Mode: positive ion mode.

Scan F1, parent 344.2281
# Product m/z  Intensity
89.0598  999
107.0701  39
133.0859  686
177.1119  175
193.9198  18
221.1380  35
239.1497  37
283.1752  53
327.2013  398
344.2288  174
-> Peaks explained: 327.2013 C14H31O8+, 177.1119 C8H17O4+, 133.0859 C6H13O3+, 89.0598 C4H9O2+. [M+NH4]+ of C14H30O8: heptaethylene glycol, OCCOCCOCCOCCOCCOCCOCCO. Likely class: Organooxygen compounds. Estimated probability 0.96. tR 3.3 min.
Structure candidates for C14H30O8 [M+NH4]+, most likely first: heptaethylene glycol, OCCOCCOCCOCCOCCOCCOCCO: 96%; other: 4%

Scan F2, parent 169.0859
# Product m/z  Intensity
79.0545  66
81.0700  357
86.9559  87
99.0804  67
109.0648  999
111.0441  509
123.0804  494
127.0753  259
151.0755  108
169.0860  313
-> Fragment formulas: 123.0804 C8H11O+, 111.0441 C6H7O2+, 109.0648 C7H9O+, 81.0700 C6H9+. Ion C9H13O3+, likely [M+H]+ of C9H12O3; structure open. Estimated probability 0.81. tR 3.4 min.
Structure candidates for C9H12O3 [M+H]+, most likely first: 3-methyl-2-(3-oxobutyl)-2H-furan-5-one, CC(=O)CCC1OC(=O)C=C1C: 27%; 3,5-dimethyl-5-(2-oxopropyl)furan-2-one, CC(=O)CC1(C)C=C(C)C(=O)O1: 14%; CC(=O)CCC1=C(C)COC1=O (in silico): 5%; other: 54%

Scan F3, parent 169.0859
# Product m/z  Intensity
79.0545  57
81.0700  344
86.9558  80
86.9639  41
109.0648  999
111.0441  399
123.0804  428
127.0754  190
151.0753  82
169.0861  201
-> Assigned ions: 123.0804 C8H11O+, 109.0648 C7H9O+. Ion C9H13O3+, likely [M+H]+ of C9H12O3; structure open. Estimated probability 0.82. tR 4.0 min.
Structure candidates for C9H12O3 [M+H]+, most likely first: 3-methyl-2-(3-oxobutyl)-2H-furan-5-one, CC(=O)CCC1OC(=O)C=C1C: 27%; 3,5-dimethyl-5-(2-oxopropyl)furan-2-one, CC(=O)CC1(C)C=C(C)C(=O)O1: 14%; CC(=O)CCC1=C(C)COC1=O (in silico): 5%; other: 54%

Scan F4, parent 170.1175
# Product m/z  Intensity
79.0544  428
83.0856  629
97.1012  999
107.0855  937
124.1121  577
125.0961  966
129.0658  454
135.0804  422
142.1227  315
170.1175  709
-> Ion formula C9H16NO2+; adduct and structure open. Estimated probability 1.00. tR 4.1 min.

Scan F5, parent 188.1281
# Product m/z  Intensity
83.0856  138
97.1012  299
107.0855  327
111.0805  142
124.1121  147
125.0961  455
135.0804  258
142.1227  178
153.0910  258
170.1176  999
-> Main product ions: 170.1176 C9H16NO2+, 125.0961 C8H13O+, 107.0855 C8H11+. Ion C9H18NO3+, likely [M+H]+ of C9H17NO3; structure open. Estimated probability 0.98. tR 4.1 min.
Structure candidates for C9H17NO3 [M+H]+, most likely first: 9-amino-9-oxononanoic acid, NC(=O)CCCCCCCC(=O)O: 33%; 8-amino-7-oxononanoic acid, CC(N)C(=O)CCCCCC(=O)O: 7%; 8-amino-2-methyl-8-oxooctanoic acid, CC(CCCCCC(N)=O)C(=O)O: 5%; other: 55%

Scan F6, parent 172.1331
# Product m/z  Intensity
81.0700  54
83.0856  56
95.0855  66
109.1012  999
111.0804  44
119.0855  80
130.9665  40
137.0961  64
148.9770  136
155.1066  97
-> Assigned ions: 155.1066 C9H15O2+, 109.1012 C8H13+. Ion formula C9H18NO2+; adduct and structure open. Estimated probability 1.00. tR 4.2 min.

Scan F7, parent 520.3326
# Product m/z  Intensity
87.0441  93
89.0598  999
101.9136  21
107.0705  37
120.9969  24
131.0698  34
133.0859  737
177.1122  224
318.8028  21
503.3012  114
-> Peaks explained: 177.1122 C8H17O4+, 133.0859 C6H13O3+, 89.0598 C4H9O2+, 87.0441 C4H7O2+. undecaethylene glycol, C22H46O12, [M+NH4]+, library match (level 2). SMILES C(COCCO)OCCOCCOCCOCCOCCOCCOCCOCCOCCO. tR 4.3 min.

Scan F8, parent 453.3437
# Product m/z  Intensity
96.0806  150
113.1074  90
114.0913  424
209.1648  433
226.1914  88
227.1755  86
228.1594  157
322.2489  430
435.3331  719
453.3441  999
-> Fragment formulas: 435.3331 C24H43N4O3+, 322.2489 C18H32N3O2+, 228.1594 C12H22NO3+, 209.1648 C12H21N2O+, 114.0913 C6H12NO+, 96.0806 C6H10N+. Ion formula C24H45N4O4+; adduct and structure open. Estimated probability 0.99. tR 4.4 min.

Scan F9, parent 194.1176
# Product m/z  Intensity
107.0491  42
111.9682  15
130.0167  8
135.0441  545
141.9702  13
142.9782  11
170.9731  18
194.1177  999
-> Fragment formulas: 135.0441 C8H7O2+, 107.0491 C7H7O+. Ion formula C11H16NO2+; adduct and structure open. Estimated probability 0.99. tR 4.6 min.

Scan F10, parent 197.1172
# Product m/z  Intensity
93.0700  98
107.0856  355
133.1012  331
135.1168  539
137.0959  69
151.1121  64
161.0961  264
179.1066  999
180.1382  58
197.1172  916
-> Main product ions: 179.1066 C11H15O2+, 135.1168 C10H15+, 107.0856 C8H11+. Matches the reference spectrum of Loliolide. Formula C11H16O3, ion [M+H]+, structure CC1(C)CC(O)CC2(C)OC(=O)C=C12. tR 5.0 min.

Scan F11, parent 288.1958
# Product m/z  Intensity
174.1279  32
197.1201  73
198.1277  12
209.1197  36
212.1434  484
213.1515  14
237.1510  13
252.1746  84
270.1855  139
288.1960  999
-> Fragment formulas: 270.1855 C18H24NO+, 212.1434 C15H18N+. Ion formula C18H26NO2+; adduct and structure open. Estimated probability 1.00. tR 5.3 min.

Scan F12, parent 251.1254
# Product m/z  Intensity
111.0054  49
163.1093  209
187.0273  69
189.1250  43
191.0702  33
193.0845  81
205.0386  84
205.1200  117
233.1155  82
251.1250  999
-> Fragment formulas: 233.1155 C12H18NaO3+, 205.1200 C11H18NaO2+, 193.0845 C9H14NaO3+, 189.1250 C11H18NaO+, 163.1093 C9H16NaO+, 111.0054 C3H4NaO3+. Ion C12H20NaO4+, likely [M+Na]+ of C12H20O4; structure open. Estimated probability 0.97. tR 5.3 min.

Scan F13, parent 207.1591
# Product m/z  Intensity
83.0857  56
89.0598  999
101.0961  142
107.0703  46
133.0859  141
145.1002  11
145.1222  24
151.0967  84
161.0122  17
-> Fragment formulas: 133.0859 C6H13O3+, 101.0961 C6H13O+, 89.0598 C4H9O2+. [M+H]+ of C10H22O4: Triethylene glycol monobutyl ether, CCCCOCCOCCOCCO. Estimated probability 0.98. tR 5.3 min.
Structure candidates for C10H22O4 [M+H]+, most likely first: Triethylene glycol monobutyl ether, CCCCOCCOCCOCCO: 98%; other: 2%

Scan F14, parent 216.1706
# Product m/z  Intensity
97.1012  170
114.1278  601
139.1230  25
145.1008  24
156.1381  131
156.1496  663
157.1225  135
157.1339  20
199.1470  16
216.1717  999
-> Main product ions: 156.1496 C8H18N3+, 114.1278 C7H16N+. Ion formula C10H22N3O2+; adduct and structure open. Estimated probability 1.00. tR 5.4 min.

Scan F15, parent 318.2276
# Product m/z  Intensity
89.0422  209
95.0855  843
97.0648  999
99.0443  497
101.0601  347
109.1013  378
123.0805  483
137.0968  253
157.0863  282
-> Fragment formulas: 123.0805 C8H11O+, 109.1013 C8H13+, 101.0601 C5H9O2+, 99.0443 C5H7O2+, 97.0648 C6H9O+, 95.0855 C7H11+. Ion formula probably C16H32NO5+. Estimated probability 0.58. tR 5.6 min.

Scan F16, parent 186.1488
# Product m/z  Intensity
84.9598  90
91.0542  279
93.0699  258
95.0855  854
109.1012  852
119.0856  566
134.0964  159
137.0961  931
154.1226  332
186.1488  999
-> Assigned ions: 137.0961 C9H13O+, 109.1012 C8H13+, 95.0855 C7H11+. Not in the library, but it fragments like gabapentin (NCC1(CC(=O)O)CCCCC1) offset by +14.0157 = +CH2. 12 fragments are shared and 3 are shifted. Ion C10H20NO2+, neutral C10H19NO2. The formula is firmer than the structure. tR 5.8 min.

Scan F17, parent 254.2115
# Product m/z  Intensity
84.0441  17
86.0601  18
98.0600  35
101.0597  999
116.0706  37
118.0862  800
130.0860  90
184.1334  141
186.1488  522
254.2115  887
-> Fragment formulas: 186.1488 C10H20NO2+, 184.1334 C10H18NO2+, 130.0860 C6H12NO2+, 118.0862 C5H12NO2+, 101.0597 C5H9O2+. Ion formula C15H28NO2+; adduct and structure open. Estimated probability 1.00. tR 5.8 min.

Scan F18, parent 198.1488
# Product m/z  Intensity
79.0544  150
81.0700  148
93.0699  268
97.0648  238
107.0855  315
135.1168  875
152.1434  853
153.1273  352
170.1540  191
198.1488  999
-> Main product ions: 152.1434 C10H18N+, 135.1168 C10H15+. Ion formula C11H20NO2+; adduct and structure open. Estimated probability 1.00. tR 5.9 min.

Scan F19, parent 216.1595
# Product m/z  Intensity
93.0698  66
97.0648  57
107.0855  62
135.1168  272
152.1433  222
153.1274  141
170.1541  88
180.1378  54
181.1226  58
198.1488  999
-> Assigned ions: 198.1488 C11H20NO2+, 170.1541 C10H20NO+, 153.1274 C10H17O+, 152.1433 C10H18N+, 135.1168 C10H15+, 93.0698 C7H9+. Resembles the [M+H]+ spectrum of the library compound (CCCC(C)CC(CN)CC(=O)O, m/z 188.1645); the precursor differs by +CO. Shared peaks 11, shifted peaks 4. Ion C11H22NO3+, neutral C11H21NO3. The formula is firmer than the structure. tR 5.9 min.

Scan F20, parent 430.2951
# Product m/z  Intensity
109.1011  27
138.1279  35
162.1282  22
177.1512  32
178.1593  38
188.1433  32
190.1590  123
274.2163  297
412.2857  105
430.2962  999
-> Peaks explained: 274.2163 C18H28NO+, 190.1590 C13H20N+. Ion formula C26H40NO4+; adduct and structure open. Estimated probability 0.99. tR 6.0 min.

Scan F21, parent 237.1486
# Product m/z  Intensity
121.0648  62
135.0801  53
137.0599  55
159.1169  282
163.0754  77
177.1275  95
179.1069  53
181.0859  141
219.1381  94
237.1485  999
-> Level 4: C14H21O3+. tR 6.2 min.

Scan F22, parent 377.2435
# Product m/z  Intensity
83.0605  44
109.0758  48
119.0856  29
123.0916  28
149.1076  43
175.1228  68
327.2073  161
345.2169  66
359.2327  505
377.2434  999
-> Ion C21H33N2O4+, likely [M+H]+ of C21H32N2O4; structure open. Estimated probability 0.94. tR 6.4 min.

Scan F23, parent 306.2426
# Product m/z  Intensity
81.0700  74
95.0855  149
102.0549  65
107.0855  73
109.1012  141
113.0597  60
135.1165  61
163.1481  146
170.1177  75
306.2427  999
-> Ion formula C19H32NO2+; adduct and structure open. Estimated probability 0.99. tR 6.5 min.

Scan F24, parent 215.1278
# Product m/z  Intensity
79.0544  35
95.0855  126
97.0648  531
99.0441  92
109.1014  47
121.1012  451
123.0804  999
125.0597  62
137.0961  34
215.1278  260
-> Peaks explained: 125.0597 C7H9O2+, 123.0804 C8H11O+, 121.1012 C9H13+, 99.0441 C5H7O2+, 97.0648 C6H9O+, 95.0855 C7H11+. Ion formula C11H19O4+; adduct and structure open. Estimated probability 1.00. tR 6.6 min.

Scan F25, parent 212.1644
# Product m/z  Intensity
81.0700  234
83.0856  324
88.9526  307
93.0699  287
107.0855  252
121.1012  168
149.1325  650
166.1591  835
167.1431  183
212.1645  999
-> Assigned ions: 166.1591 C11H20N+, 149.1325 C11H17+, 83.0856 C6H11+. Ion formula C12H22NO2+; adduct and structure open. Estimated probability 1.00. tR 6.6 min.

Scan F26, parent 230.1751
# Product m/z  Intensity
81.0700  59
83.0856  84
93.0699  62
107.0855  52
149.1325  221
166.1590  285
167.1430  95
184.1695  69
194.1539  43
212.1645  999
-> Ion C12H24NO3+, likely [M+H]+ of C12H23NO3; structure open. Estimated probability 0.98. tR 6.6 min.
Structure candidates for C12H23NO3 [M+H]+, most likely first: 12-amino-12-oxododecanoic acid, NC(=O)CCCCCCCCCCC(=O)O (in silico): 21%; other: 79%

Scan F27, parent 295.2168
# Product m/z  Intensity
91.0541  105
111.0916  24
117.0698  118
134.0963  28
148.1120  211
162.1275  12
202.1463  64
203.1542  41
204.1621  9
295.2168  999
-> Assigned ions: 148.1120 C10H14N+, 117.0698 C9H9+, 91.0541 C7H7+. Ion formula C20H27N2+; adduct and structure open. Estimated probability 1.00. tR 6.7 min.

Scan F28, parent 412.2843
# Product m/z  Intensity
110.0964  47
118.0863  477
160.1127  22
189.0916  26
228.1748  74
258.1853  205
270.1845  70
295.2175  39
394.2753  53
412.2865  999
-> Assigned ions: 270.1845 C18H24NO+, 258.1853 C17H24NO+, 228.1748 C16H22N+, 118.0863 C5H12NO2+. Ion formula probably C26H38NO3+. Estimated probability 0.58. tR 6.7 min.

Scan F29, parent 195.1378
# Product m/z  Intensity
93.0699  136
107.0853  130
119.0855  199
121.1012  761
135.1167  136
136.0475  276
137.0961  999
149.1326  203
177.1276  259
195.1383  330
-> Fragment formulas: 177.1276 C12H17O+, 137.0961 C9H13O+, 121.1012 C9H13+. Ion formula C12H19O2+; adduct and structure open. Estimated probability 1.00. tR 6.9 min.

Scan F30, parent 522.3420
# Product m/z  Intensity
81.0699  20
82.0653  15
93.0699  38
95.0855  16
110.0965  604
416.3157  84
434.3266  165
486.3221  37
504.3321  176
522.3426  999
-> Ion formula C29H48NO7+; adduct and structure open. Estimated probability 0.99. tR 7.0 min.

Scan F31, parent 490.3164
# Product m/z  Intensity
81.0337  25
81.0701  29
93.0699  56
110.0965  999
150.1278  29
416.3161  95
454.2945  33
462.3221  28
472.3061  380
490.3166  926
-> Fragment formulas: 472.3061 C28H42NO5+, 110.0965 C7H12N+. Ion formula C28H44NO6+; adduct and structure open. Estimated probability 1.00. tR 7.0 min.

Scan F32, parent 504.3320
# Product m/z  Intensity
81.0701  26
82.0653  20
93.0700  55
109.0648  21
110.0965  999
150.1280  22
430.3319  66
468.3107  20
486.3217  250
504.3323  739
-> Fragments: 486.3217 C29H44NO5+, 110.0965 C7H12N+. Ion formula C29H46NO6+; adduct and structure open. Estimated probability 1.00. tR 7.2 min.

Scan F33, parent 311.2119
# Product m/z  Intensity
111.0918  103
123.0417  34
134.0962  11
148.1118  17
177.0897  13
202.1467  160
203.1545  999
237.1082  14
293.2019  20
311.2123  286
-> Peaks explained: 203.1545 C13H19N2+, 111.0918 C6H11N2+. Ion formula probably C20H27N2O+. Estimated probability 0.79. tR 7.2 min.

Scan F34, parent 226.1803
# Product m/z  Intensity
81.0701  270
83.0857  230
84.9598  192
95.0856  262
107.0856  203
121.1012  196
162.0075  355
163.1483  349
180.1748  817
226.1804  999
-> Ion formula C13H24NO2+; adduct and structure open. Estimated probability 1.00. tR 7.4 min.
Structure candidates, most likely first: 13-amino-13-oxotridecanoic acid, NC(=O)CCCCCCCCCCCC(=O)O as [M+H-H2O]+ (in silico): 7%; 12-cyanododecanoic acid, N#CCCCCCCCCCCCC(=O)O as [M+H]+: 4%; other: 89%

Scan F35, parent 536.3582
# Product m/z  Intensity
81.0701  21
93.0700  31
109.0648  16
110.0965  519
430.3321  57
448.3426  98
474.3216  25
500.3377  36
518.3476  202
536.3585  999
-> Fragments: 518.3476 C30H48NO6+, 448.3426 C27H46NO4+, 110.0965 C7H12N+. Ion formula C30H50NO7+; adduct and structure open. Estimated probability 0.99. tR 7.4 min.

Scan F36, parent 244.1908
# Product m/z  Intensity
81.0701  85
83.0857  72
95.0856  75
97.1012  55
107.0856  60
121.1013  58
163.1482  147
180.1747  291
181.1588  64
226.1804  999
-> Main product ions: 226.1804 C13H24NO2+, 180.1747 C12H22N+, 163.1482 C12H19+, 95.0856 C7H11+, 83.0857 C6H11+, 81.0701 C6H9+. Ion C13H26NO3+, likely [M+H]+ of C13H25NO3; structure open. Estimated probability 0.99. tR 7.4 min.
Structure candidates for C13H25NO3 [M+H]+, most likely first: 13-amino-13-oxotridecanoic acid, NC(=O)CCCCCCCCCCCC(=O)O (in silico): 21%; other: 79%

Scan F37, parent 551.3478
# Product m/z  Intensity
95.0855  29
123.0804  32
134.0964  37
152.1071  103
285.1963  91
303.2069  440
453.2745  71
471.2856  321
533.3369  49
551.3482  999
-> Main product ions: 471.2856 C27H39N2O5+, 303.2069 C18H27N2O2+. Ion formula C33H47N2O5+; adduct and structure open. Estimated probability 0.97. tR 7.4 min.

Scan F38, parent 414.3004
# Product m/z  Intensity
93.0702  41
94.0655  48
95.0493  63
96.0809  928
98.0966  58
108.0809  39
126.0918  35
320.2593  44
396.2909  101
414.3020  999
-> Assigned ions: 396.2909 C26H38NO2+, 96.0809 C6H10N+. Ion formula C26H40NO3+; adduct and structure open. Estimated probability 0.99. tR 7.5 min.

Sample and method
Source given for the study: environmental samples
Instrument: Q Exactive
Study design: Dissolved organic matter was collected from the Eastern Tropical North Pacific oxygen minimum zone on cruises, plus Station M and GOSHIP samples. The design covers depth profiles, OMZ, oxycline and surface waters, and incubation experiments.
Extract: solid phase extraction (PPL), methanol
Method: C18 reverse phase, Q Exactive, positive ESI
Setting: oxycline
Material: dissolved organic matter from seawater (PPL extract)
Study: Lab ETNP 2017 and 2018
